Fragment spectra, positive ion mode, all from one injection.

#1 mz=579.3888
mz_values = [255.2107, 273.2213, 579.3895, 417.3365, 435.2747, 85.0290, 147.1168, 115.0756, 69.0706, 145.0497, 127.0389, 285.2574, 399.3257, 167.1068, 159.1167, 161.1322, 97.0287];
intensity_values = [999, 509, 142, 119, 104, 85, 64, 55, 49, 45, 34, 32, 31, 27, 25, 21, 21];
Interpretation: [M+H]+ of Timosaponin a1 (C33H54O8); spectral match. CC1CCC2(OC1)OC1CC3C4CCC5CC(OC6OC(CO)C(O)C(O)C6O)CCC5(C)C4CCC3(C)C1C2C No standard was run, so an isomer is possible. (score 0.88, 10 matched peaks). tR 4.9 min.
Assigned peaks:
- m/z 69.0706 C5H9+
- m/z 85.0290 C4H5O2+
- m/z 115.0756 C6H11O2+
- m/z 127.0389 C6H7O3+
- m/z 145.0497 C6H9O4+
- m/z 147.1168 C11H15+
- m/z 255.2107 C19H27+
- m/z 273.2213 C19H29O+
- m/z 285.2574 C21H33+
- m/z 435.2747 C25H39O6+
- m/z 579.3895 C33H55O8+ precursor

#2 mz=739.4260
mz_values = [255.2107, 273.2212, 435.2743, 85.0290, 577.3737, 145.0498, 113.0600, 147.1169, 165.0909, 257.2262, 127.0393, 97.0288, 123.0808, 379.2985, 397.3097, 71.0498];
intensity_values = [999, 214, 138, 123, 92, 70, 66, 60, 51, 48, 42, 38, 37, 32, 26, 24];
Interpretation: Ion formula C39H63O13+; adduct and structure open. Estimated probability 0.99. tR 5.2 min.
Assigned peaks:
- m/z 85.0290 C4H5O2+
- m/z 113.0600 C6H9O2+
- m/z 127.0393 C6H7O3+
- m/z 145.0498 C6H9O4+
- m/z 147.1169 C11H15+
- m/z 165.0909 C10H13O2+
- m/z 255.2107 C19H27+
- m/z 257.2262 C19H29+
- m/z 273.2212 C19H29O+
- m/z 435.2743 C25H39O6+
- m/z 577.3737 C33H53O8+

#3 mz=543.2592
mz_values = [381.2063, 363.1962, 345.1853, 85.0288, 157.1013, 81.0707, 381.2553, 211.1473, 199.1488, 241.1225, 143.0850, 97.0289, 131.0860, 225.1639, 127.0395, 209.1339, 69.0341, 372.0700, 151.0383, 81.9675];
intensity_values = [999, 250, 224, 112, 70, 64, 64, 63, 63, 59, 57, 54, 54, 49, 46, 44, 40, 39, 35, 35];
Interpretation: Ion formula C30H39O9+; adduct and structure open. Estimated probability 0.97. tR 5.7 min.
Assigned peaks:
- m/z 81.0707 C6H9+
- m/z 85.0288 C4H5O2+
- m/z 97.0289 C5H5O2+
- m/z 127.0395 C6H7O3+
- m/z 131.0860 C10H11+
- m/z 143.0850 C11H11+
- m/z 157.1013 C12H13+
- m/z 199.1488 C15H19+
- m/z 211.1473 C16H19+
- m/z 225.1639 C17H21+
- m/z 241.1225 C16H17O2+
- m/z 345.1853 C24H25O2+
- m/z 363.1962 C24H27O3+
- m/z 381.2063 C24H29O4+

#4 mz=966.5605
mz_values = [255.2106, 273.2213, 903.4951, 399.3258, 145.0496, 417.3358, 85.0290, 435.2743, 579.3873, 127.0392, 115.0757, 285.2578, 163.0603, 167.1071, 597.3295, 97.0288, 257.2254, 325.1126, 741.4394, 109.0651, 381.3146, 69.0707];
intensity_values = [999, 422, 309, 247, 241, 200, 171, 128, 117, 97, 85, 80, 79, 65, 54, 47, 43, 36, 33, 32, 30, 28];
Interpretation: C47H84NO19+; most likely C47H80O19 as [M+NH4]+. No structure assigned. Estimated probability 0.98. tR 4.9 min.
Assigned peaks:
- m/z 85.0290 C4H5O2+
- m/z 97.0288 C5H5O2+
- m/z 115.0757 C6H11O2+
- m/z 127.0392 C6H7O3+
- m/z 145.0496 C6H9O4+
- m/z 163.0603 C6H11O5+
- m/z 167.1071 C10H15O2+
- m/z 255.2106 C19H27+
- m/z 257.2254 C19H29+
- m/z 273.2213 C19H29O+
- m/z 285.2578 C21H33+
- m/z 399.3258 C27H43O2+
- m/z 417.3358 C27H45O3+
- m/z 435.2743 C25H39O6+
- m/z 579.3873 C33H55O8+
- m/z 597.3295 C31H49O11+
- m/z 903.4951 C45H75O18+ (C2H9NO lost)

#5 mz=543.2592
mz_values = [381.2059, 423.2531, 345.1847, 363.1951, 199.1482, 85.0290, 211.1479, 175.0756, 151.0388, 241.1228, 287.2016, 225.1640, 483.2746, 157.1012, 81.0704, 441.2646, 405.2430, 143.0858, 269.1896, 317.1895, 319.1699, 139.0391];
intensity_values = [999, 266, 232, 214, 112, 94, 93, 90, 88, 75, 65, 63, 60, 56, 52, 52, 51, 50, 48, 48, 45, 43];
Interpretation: Ion formula C30H39O9+; adduct and structure open. Estimated probability 0.97. tR 6.0 min.
Assigned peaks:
- m/z 81.0704 C6H9+
- m/z 85.0290 C4H5O2+
- m/z 139.0391 C7H7O3+
- m/z 143.0858 C11H11+
- m/z 151.0388 C8H7O3+
- m/z 157.1012 C12H13+
- m/z 175.0756 C11H11O2+
- m/z 199.1482 C15H19+
- m/z 211.1479 C16H19+
- m/z 225.1640 C17H21+
- m/z 241.1228 C16H17O2+
- m/z 269.1896 C19H25O+
- m/z 287.2016 C19H27O2+
- m/z 317.1895 C23H25O+
- m/z 319.1699 C22H23O2+
- m/z 345.1847 C24H25O2+
- m/z 363.1951 C24H27O3+
- m/z 381.2059 C24H29O4+
- m/z 405.2430 C27H33O3+
- m/z 423.2531 C27H35O4+
- m/z 441.2646 C27H37O5+

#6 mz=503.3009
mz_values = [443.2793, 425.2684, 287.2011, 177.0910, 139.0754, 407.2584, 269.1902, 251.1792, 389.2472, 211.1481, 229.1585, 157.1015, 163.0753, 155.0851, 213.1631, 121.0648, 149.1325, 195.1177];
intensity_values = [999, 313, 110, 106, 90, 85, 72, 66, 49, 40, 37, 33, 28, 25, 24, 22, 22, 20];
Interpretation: Ion formula C29H43O7+; adduct and structure open. Estimated probability 0.98. tR 6.1 min.
Assigned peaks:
- m/z 139.0754 C8H11O2+
- m/z 177.0910 C11H13O2+
- m/z 211.1481 C16H19+
- m/z 251.1792 C19H23+
- m/z 269.1902 C19H25O+
- m/z 287.2011 C19H27O2+
- m/z 389.2472 C27H33O2+
- m/z 407.2584 C27H35O3+ (C2H8O4 lost)
- m/z 425.2684 C27H37O4+ (C2H6O3 lost)
- m/z 443.2793 C27H39O5+ (C2H4O2 lost)

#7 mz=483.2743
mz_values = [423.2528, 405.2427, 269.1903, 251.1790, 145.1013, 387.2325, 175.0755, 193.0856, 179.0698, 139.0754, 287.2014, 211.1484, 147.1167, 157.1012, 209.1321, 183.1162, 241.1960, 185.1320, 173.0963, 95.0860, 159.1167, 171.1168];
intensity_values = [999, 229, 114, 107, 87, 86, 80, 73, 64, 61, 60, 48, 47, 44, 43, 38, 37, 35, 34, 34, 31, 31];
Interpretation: Ion formula C29H39O6+; adduct and structure open. Estimated probability 0.94. tR 5.5 min.
Assigned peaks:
- m/z 139.0754 C8H11O2+
- m/z 145.1013 C11H13+
- m/z 147.1167 C11H15+
- m/z 157.1012 C12H13+
- m/z 175.0755 C11H11O2+
- m/z 179.0698 C10H11O3+
- m/z 193.0856 C11H13O3+
- m/z 209.1321 C16H17+
- m/z 211.1484 C16H19+
- m/z 251.1790 C19H23+
- m/z 269.1903 C19H25O+
- m/z 287.2014 C19H27O2+
- m/z 387.2325 C27H31O2+ (C2H8O4 lost)
- m/z 405.2427 C27H33O3+ (C2H6O3 lost)
- m/z 423.2528 C27H35O4+ (C2H4O2 lost)

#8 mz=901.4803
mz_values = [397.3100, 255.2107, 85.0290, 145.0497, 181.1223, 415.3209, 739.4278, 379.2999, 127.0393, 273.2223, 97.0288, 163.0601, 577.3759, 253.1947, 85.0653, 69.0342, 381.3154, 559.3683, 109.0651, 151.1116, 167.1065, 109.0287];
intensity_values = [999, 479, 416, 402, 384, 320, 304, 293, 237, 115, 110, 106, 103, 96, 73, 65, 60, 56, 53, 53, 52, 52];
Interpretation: Ion formula C45H73O18+; adduct and structure open. Estimated probability 1.00. tR 5.9 min.
Assigned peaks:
- m/z 69.0342 C4H5O+
- m/z 85.0290 C4H5O2+
- m/z 85.0653 C5H9O+
- m/z 97.0288 C5H5O2+
- m/z 109.0287 C6H5O2+
- m/z 109.0651 C7H9O+
- m/z 127.0393 C6H7O3+
- m/z 145.0497 C6H9O4+
- m/z 151.1116 C10H15O+
- m/z 163.0601 C6H11O5+
- m/z 167.1065 C10H15O2+
- m/z 181.1223 C11H17O2+
- m/z 253.1947 C19H25+
- m/z 255.2107 C19H27+
- m/z 273.2223 C19H29O+
- m/z 379.2999 C27H39O+
- m/z 381.3154 C27H41O+
- m/z 397.3100 C27H41O2+
- m/z 415.3209 C27H43O3+
- m/z 559.3683 C26H55O12+
- m/z 577.3759 C33H53O8+
- m/z 739.4278 C39H63O13+

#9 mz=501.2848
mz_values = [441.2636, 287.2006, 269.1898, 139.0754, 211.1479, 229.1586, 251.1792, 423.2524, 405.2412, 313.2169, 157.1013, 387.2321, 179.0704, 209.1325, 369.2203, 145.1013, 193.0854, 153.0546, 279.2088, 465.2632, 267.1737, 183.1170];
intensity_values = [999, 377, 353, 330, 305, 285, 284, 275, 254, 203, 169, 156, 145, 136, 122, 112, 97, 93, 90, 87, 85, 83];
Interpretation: Ion formula C29H41O7+; adduct and structure open. Estimated probability 0.99. tR 6.0 min.
Assigned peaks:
- m/z 139.0754 C8H11O2+
- m/z 145.1013 C11H13+
- m/z 153.0546 C8H9O3+
- m/z 157.1013 C12H13+
- m/z 179.0704 C10H11O3+
- m/z 183.1170 C14H15+
- m/z 193.0854 C11H13O3+
- m/z 209.1325 C16H17+
- m/z 211.1479 C16H19+
- m/z 229.1586 C16H21O+
- m/z 251.1792 C19H23+
- m/z 267.1737 C19H23O+
- m/z 269.1898 C19H25O+
- m/z 287.2006 C19H27O2+
- m/z 313.2169 C21H29O2+
- m/z 369.2203 C27H29O+
- m/z 387.2321 C27H31O2+
- m/z 405.2412 C27H33O3+ (C2H8O4 lost)
- m/z 423.2524 C27H35O4+ (C2H6O3 lost)
- m/z 441.2636 C27H37O5+ (C2H4O2 lost)
- m/z 465.2632 C29H37O5+ (2 H2O lost)

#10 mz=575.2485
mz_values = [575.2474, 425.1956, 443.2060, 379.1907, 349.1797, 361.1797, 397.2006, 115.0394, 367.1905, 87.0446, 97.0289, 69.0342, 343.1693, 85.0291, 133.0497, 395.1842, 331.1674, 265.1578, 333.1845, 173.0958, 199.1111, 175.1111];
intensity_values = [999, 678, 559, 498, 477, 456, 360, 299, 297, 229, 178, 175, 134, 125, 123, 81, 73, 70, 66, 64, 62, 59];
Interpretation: Ion formula C30H39O11+; adduct and structure open. Estimated probability 0.96. tR 4.9 min.
Assigned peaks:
- m/z 69.0342 C4H5O+
- m/z 85.0291 C4H5O2+
- m/z 87.0446 C4H7O2+
- m/z 97.0289 C5H5O2+
- m/z 115.0394 C5H7O3+
- m/z 133.0497 C5H9O4+
- m/z 173.0958 C12H13O+
- m/z 175.1111 C12H15O+
- m/z 199.1111 C14H15O+
- m/z 265.1578 C19H21O+
- m/z 333.1845 C23H25O2+
- m/z 349.1797 C23H25O3+
- m/z 361.1797 C24H25O3+
- m/z 367.1905 C23H27O4+
- m/z 379.1907 C24H27O4+
- m/z 395.1842 C24H27O5+
- m/z 397.2006 C24H29O5+
- m/z 425.1956 C25H29O6+
- m/z 443.2060 C25H31O7+
- m/z 575.2474 C30H39O11+ precursor

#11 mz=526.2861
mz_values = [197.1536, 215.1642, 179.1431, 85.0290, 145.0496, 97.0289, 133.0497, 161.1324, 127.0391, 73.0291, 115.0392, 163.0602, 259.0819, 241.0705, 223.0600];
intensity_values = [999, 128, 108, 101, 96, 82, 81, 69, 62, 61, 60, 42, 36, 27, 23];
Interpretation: C23H44NO12+; most likely C23H40O12 as [M+NH4]+. No structure assigned. Estimated probability 0.94. tR 4.7 min.
Assigned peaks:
- m/z 73.0291 C3H5O2+
- m/z 85.0290 C4H5O2+
- m/z 97.0289 C5H5O2+
- m/z 115.0392 C5H7O3+
- m/z 127.0391 C6H7O3+
- m/z 133.0497 C5H9O4+
- m/z 145.0496 C6H9O4+
- m/z 161.1324 C12H17+
- m/z 163.0602 C6H11O5+
- m/z 179.1431 C12H19O+
- m/z 197.1536 C12H21O2+
- m/z 215.1642 C12H23O3+

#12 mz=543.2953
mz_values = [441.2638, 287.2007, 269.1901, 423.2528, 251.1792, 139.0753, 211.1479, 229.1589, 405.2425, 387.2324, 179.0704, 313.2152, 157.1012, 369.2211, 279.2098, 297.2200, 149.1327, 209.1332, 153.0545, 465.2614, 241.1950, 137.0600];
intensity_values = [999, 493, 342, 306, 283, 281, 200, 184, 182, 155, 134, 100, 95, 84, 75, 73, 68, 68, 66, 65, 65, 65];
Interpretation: Ion formula C31H43O8+; adduct and structure open. Estimated probability 0.95. tR 6.0 min.
Assigned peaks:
- m/z 137.0600 C8H9O2+
- m/z 139.0753 C8H11O2+
- m/z 149.1327 C11H17+
- m/z 153.0545 C8H9O3+
- m/z 157.1012 C12H13+
- m/z 179.0704 C10H11O3+
- m/z 209.1332 C16H17+
- m/z 211.1479 C16H19+
- m/z 229.1589 C16H21O+
- m/z 241.1950 C18H25+
- m/z 251.1792 C19H23+
- m/z 269.1901 C19H25O+
- m/z 279.2098 C21H27+
- m/z 287.2007 C19H27O2+
- m/z 313.2152 C21H29O2+
- m/z 405.2425 C27H33O3+
- m/z 423.2528 C27H35O4+
- m/z 441.2638 C27H37O5+

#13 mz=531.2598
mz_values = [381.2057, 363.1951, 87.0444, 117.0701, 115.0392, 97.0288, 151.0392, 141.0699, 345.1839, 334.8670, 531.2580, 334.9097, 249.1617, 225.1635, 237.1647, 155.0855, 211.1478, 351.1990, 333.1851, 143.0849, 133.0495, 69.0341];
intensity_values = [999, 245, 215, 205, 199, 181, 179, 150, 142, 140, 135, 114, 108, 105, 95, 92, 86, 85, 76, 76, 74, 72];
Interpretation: Ion formula C29H39O9+; adduct and structure open. Estimated probability 0.94. tR 5.9 min.
Assigned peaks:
- m/z 69.0341 C4H5O+
- m/z 87.0444 C4H7O2+
- m/z 97.0288 C5H5O2+
- m/z 115.0392 C5H7O3+
- m/z 117.0701 C9H9+
- m/z 133.0495 C5H9O4+
- m/z 141.0699 C11H9+
- m/z 143.0849 C11H11+
- m/z 151.0392 C8H7O3+
- m/z 155.0855 C12H11+
- m/z 211.1478 C16H19+
- m/z 225.1635 C17H21+
- m/z 237.1647 C18H21+
- m/z 333.1851 C23H25O2+
- m/z 363.1951 C24H27O3+
- m/z 381.2057 C24H29O4+
- m/z 531.2580 C29H39O9+ precursor

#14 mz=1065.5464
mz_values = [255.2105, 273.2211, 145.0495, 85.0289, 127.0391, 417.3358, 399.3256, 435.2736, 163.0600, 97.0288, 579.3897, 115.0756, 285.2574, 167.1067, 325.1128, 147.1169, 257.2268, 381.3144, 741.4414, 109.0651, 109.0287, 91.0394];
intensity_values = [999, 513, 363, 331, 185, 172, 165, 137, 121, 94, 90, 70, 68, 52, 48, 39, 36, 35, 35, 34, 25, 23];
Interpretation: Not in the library, but it fragments like Shatavarin I (CC(CCC1(O)OC2CC3C4CCC5CC(OC6OC(CO)C(OC7OC(C)C(O)C(O)C7O)C(O)C6OC6OC(CO)C(O)C(O)C6O)CCC5(C)C4CCC3(C)C2C1C)COC1OC(CO)C(O)C(O)C1O) offset by -2.0157 = -H2. So [M+H]+ of C51H84O23. The scaffold is a hypothesis. tR 4.8 min.
Assigned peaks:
- m/z 85.0289 C4H5O2+
- m/z 91.0394 C3H7O3+
- m/z 97.0288 C5H5O2+
- m/z 109.0287 C6H5O2+
- m/z 109.0651 C7H9O+
- m/z 115.0756 C6H11O2+
- m/z 127.0391 C6H7O3+
- m/z 145.0495 C6H9O4+
- m/z 147.1169 C11H15+
- m/z 163.0600 C6H11O5+
- m/z 167.1067 C10H15O2+
- m/z 255.2105 C19H27+
- m/z 273.2211 C19H29O+
- m/z 285.2574 C21H33+
- m/z 399.3256 C27H43O2+
- m/z 417.3358 C27H45O3+

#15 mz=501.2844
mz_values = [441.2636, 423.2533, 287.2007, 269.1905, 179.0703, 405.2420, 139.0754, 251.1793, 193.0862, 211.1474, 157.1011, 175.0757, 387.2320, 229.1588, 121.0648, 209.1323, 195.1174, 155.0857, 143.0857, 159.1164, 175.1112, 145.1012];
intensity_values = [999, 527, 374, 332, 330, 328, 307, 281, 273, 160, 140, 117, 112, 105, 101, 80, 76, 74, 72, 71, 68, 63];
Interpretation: Ion formula C29H41O7+; adduct and structure open. Estimated probability 0.99. tR 5.5 min.
Assigned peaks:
- m/z 121.0648 C8H9O+
- m/z 139.0754 C8H11O2+
- m/z 143.0857 C11H11+
- m/z 145.1012 C11H13+
- m/z 155.0857 C12H11+
- m/z 157.1011 C12H13+
- m/z 159.1164 C12H15+
- m/z 175.0757 C11H11O2+
- m/z 175.1112 C12H15O+
- m/z 179.0703 C10H11O3+
- m/z 193.0862 C11H13O3+
- m/z 195.1174 C15H15+
- m/z 209.1323 C16H17+
- m/z 211.1474 C16H19+
- m/z 229.1588 C16H21O+
- m/z 251.1793 C19H23+
- m/z 269.1905 C19H25O+
- m/z 287.2007 C19H27O2+
- m/z 387.2320 C27H31O2+
- m/z 405.2420 C27H33O3+ (C2H8O4 lost)
- m/z 423.2533 C27H35O4+ (C2H6O3 lost)
- m/z 441.2636 C27H37O5+ (C2H4O2 lost)

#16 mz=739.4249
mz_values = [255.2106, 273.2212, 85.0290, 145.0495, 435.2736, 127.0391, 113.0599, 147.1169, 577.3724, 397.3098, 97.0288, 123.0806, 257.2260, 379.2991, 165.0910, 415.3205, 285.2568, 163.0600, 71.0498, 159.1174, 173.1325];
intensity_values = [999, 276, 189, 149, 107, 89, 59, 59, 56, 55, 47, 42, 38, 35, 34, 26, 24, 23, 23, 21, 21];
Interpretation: Ion formula C39H63O13+; adduct and structure open. Estimated probability 0.99. tR 4.9 min.
Assigned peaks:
- m/z 85.0290 C4H5O2+
- m/z 97.0288 C5H5O2+
- m/z 113.0599 C6H9O2+
- m/z 123.0806 C8H11O+
- m/z 127.0391 C6H7O3+
- m/z 145.0495 C6H9O4+
- m/z 147.1169 C11H15+
- m/z 255.2106 C19H27+
- m/z 273.2212 C19H29O+
- m/z 397.3098 C27H41O2+
- m/z 435.2736 C25H39O6+
- m/z 577.3724 C33H53O8+

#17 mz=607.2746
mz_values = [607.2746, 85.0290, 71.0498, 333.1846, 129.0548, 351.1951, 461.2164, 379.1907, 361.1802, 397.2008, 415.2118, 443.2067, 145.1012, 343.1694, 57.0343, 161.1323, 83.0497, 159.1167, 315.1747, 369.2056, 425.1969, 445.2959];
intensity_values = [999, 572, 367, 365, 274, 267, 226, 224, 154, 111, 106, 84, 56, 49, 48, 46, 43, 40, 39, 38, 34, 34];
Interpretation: C31H43O12+; most likely C31H42O12 as [M+H]+. No structure assigned. Estimated probability 0.99. tR 4.8 min.
Assigned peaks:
- m/z 57.0343 C3H5O+
- m/z 71.0498 C4H7O+
- m/z 83.0497 C5H7O+
- m/z 85.0290 C4H5O2+
- m/z 129.0548 C6H9O3+
- m/z 145.1012 C11H13+
- m/z 159.1167 C12H15+
- m/z 161.1323 C12H17+
- m/z 315.1747 C23H23O+
- m/z 333.1846 C23H25O2+
- m/z 351.1951 C23H27O3+
- m/z 369.2056 C23H29O4+
- m/z 379.1907 C24H27O4+
- m/z 397.2008 C24H29O5+
- m/z 415.2118 C24H31O6+
- m/z 425.1969 C25H29O6+
- m/z 443.2067 C25H31O7+
- m/z 445.2959 C27H41O5+
- m/z 461.2164 C25H33O8+
- m/z 607.2746 C31H43O12+ precursor
Ranked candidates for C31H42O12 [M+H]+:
- CC1OC(OC2CCC3(C=O)C4CCC5(C)C(c6ccc(=O)oc6)C(OC=O)CC5(O)C4CCC3(O)C2)C(O)C(O)C1O (in silico) 0.16
- not listed 0.84

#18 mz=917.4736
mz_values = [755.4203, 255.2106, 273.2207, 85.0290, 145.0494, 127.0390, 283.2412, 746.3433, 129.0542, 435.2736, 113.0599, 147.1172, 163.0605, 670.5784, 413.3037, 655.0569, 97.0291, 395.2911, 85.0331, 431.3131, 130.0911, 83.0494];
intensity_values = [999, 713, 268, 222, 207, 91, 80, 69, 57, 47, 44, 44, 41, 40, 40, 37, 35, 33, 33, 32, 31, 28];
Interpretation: Ion formula C45H73O19+; adduct and structure open. Estimated probability 0.98. tR 4.8 min.
Assigned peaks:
- m/z 85.0290 C4H5O2+
- m/z 113.0599 C6H9O2+
- m/z 127.0390 C6H7O3+
- m/z 129.0542 C6H9O3+
- m/z 145.0494 C6H9O4+
- m/z 147.1172 C11H15+
- m/z 163.0605 C6H11O5+
- m/z 255.2106 C19H27+
- m/z 273.2207 C19H29O+
- m/z 283.2412 C21H31+
- m/z 435.2736 C25H39O6+
- m/z 755.4203 C39H63O14+

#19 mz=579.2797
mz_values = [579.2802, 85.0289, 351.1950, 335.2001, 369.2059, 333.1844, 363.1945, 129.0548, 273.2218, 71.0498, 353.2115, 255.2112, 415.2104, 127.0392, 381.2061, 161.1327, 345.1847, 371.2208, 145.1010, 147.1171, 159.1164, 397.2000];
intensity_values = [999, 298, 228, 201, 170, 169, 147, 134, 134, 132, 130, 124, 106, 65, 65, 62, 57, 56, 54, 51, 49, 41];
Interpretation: C30H43O11+; most likely C30H42O11 as [M+H]+. No structure assigned. Estimated probability 0.92. tR 4.7 min.
Assigned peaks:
- m/z 71.0498 C4H7O+
- m/z 85.0289 C4H5O2+
- m/z 127.0392 C6H7O3+
- m/z 129.0548 C6H9O3+
- m/z 145.1010 C11H13+
- m/z 147.1171 C11H15+
- m/z 159.1164 C12H15+
- m/z 161.1327 C12H17+
- m/z 255.2112 C19H27+
- m/z 273.2218 C19H29O+
- m/z 335.2001 C23H27O2+
- m/z 351.1950 C23H27O3+
- m/z 353.2115 C23H29O3+
- m/z 369.2059 C23H29O4+
- m/z 371.2208 C23H31O4+
- m/z 381.2061 C24H29O4+
- m/z 397.2000 C24H29O5+
- m/z 415.2104 C24H31O6+
- m/z 579.2802 C30H43O11+ precursor
Ranked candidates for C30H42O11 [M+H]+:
- Hellebrigenin glucoside, CC12CCC3C(CCC4(O)CC(OC5OC(CO)C(O)C(O)C5O)CCC34C=O)C1(O)CCC2c1ccc(=O)oc1 0.06
- CC1OC(OC2CCC3(C=O)C4CCC5(C)C(c6ccc(=O)oc6)C(O)CC5(O)C4CCC3(O)C2)C(O)C(O)C1O 0.04
- CC12CCC3C(CCC4CC(OC5OC(CO)C(O)C(O)C5O)CCC43C=O)C1(O)CC(O)C2c1ccc(=O)oc1 0.04
- not listed 0.86

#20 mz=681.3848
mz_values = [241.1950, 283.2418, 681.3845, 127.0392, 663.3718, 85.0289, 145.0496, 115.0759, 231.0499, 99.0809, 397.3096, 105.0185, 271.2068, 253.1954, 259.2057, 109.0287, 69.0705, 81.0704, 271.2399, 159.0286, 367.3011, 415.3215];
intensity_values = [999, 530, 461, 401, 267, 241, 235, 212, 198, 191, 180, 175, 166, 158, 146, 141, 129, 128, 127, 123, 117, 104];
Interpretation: C36H57O12+; most likely C36H56O12 as [M+H]+. No structure assigned. Estimated probability 0.94. tR 5.7 min.
Assigned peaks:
- m/z 69.0705 C5H9+
- m/z 81.0704 C6H9+
- m/z 85.0289 C4H5O2+
- m/z 99.0809 C6H11O+
- m/z 105.0185 C3H5O4+
- m/z 109.0287 C6H5O2+
- m/z 115.0759 C6H11O2+
- m/z 127.0392 C6H7O3+
- m/z 145.0496 C6H9O4+
- m/z 159.0286 C6H7O5+
- m/z 231.0499 C9H11O7+
- m/z 241.1950 C18H25+
- m/z 253.1954 C19H25+
- m/z 259.2057 C18H27O+
- m/z 271.2068 C19H27O+
- m/z 283.2418 C21H31+
- m/z 367.3011 C26H39O+
- m/z 397.3096 C27H41O2+
- m/z 415.3215 C27H43O3+
- m/z 663.3718 C36H55O11+ (H2O lost)
- m/z 681.3845 C36H57O12+ precursor

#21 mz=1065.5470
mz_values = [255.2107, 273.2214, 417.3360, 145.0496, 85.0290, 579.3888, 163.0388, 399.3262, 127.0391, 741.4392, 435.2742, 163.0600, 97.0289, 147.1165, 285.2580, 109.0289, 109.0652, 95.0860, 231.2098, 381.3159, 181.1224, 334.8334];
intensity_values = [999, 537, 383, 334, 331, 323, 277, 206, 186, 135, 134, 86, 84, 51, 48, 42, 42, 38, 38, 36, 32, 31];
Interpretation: Ion formula C51H85O23+; adduct and structure open. Estimated probability 1.00. tR 5.4 min.
Assigned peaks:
- m/z 85.0290 C4H5O2+
- m/z 97.0289 C5H5O2+
- m/z 109.0289 C6H5O2+
- m/z 109.0652 C7H9O+
- m/z 127.0391 C6H7O3+
- m/z 145.0496 C6H9O4+
- m/z 147.1165 C11H15+
- m/z 163.0388 C9H7O3+
- m/z 163.0600 C6H11O5+
- m/z 255.2107 C19H27+
- m/z 273.2214 C19H29O+
- m/z 285.2580 C21H33+
- m/z 399.3262 C27H43O2+
- m/z 417.3360 C27H45O3+
- m/z 435.2742 C25H39O6+
- m/z 741.4392 C39H65O13+

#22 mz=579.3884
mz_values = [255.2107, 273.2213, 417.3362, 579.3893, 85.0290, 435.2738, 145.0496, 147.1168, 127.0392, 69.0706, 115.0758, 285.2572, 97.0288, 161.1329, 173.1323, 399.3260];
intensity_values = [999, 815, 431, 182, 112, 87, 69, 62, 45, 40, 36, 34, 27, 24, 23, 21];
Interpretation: Tentative: Timosaponin a1 (C33H54O8, [M+H]+), CC1CCC2(OC1)OC1CC3C4CCC5CC(OC6OC(CO)C(O)C(O)C6O)CCC5(C)C4CCC3(C)C1C2C, or a close isomer. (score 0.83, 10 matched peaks). tR 5.5 min.
Assigned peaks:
- m/z 69.0706 C5H9+
- m/z 85.0290 C4H5O2+
- m/z 115.0758 C6H11O2+
- m/z 127.0392 C6H7O3+
- m/z 145.0496 C6H9O4+
- m/z 147.1168 C11H15+
- m/z 255.2107 C19H27+
- m/z 273.2213 C19H29O+
- m/z 285.2572 C21H33+
- m/z 435.2738 C25H39O6+
- m/z 579.3893 C33H55O8+ precursor

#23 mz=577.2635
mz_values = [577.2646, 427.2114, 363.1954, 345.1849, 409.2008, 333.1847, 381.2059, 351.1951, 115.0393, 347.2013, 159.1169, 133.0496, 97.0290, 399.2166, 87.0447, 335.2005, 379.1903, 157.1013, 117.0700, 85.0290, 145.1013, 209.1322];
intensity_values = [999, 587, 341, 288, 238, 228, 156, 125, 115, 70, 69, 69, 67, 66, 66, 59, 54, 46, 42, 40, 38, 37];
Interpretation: Ion formula C30H41O11+; adduct and structure open. Estimated probability 0.95. tR 4.9 min.
Assigned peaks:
- m/z 85.0290 C4H5O2+
- m/z 87.0447 C4H7O2+
- m/z 97.0290 C5H5O2+
- m/z 115.0393 C5H7O3+
- m/z 117.0700 C9H9+
- m/z 133.0496 C5H9O4+
- m/z 145.1013 C11H13+
- m/z 157.1013 C12H13+
- m/z 159.1169 C12H15+
- m/z 209.1322 C16H17+
- m/z 333.1847 C23H25O2+
- m/z 335.2005 C23H27O2+
- m/z 347.2013 C24H27O2+
- m/z 351.1951 C23H27O3+
- m/z 363.1954 C24H27O3+
- m/z 379.1903 C24H27O4+
- m/z 381.2059 C24H29O4+
- m/z 399.2166 C24H31O5+
- m/z 409.2008 C25H29O5+
- m/z 427.2114 C25H31O6+
- m/z 577.2646 C30H41O11+ precursor

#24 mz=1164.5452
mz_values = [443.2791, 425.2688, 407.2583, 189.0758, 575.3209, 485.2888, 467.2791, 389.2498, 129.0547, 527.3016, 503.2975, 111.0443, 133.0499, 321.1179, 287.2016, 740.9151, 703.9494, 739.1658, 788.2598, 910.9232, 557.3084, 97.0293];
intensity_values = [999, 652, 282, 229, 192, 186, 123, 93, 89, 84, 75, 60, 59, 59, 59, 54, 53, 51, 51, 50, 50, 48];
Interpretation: No annotation. tR 6.1 min.

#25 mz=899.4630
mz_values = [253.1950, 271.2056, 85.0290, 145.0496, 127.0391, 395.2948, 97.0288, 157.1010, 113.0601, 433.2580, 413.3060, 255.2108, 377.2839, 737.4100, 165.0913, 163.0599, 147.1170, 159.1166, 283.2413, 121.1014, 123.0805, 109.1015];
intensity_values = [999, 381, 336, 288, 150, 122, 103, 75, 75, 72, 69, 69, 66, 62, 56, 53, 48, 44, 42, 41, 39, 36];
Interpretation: Ion formula C45H71O18+; adduct and structure open. Estimated probability 0.98. tR 4.8 min.
Assigned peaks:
- m/z 85.0290 C4H5O2+
- m/z 97.0288 C5H5O2+
- m/z 113.0601 C6H9O2+
- m/z 121.1014 C9H13+
- m/z 127.0391 C6H7O3+
- m/z 145.0496 C6H9O4+
- m/z 147.1170 C11H15+
- m/z 157.1010 C12H13+
- m/z 159.1166 C12H15+
- m/z 163.0599 C6H11O5+
- m/z 165.0913 C10H13O2+
- m/z 253.1950 C19H25+
- m/z 255.2108 C19H27+
- m/z 271.2056 C19H27O+
- m/z 283.2413 C21H31+
- m/z 377.2839 C27H37O+
- m/z 395.2948 C27H39O2+
- m/z 413.3060 C27H41O3+
- m/z 433.2580 C25H37O6+
- m/z 737.4100 C39H61O13+

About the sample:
Organism or sample type: Gaultheria procumbens
Instrument: Orbitrap Fusion
Setting: botanical garden, adult live plants
Material: leaf
Title: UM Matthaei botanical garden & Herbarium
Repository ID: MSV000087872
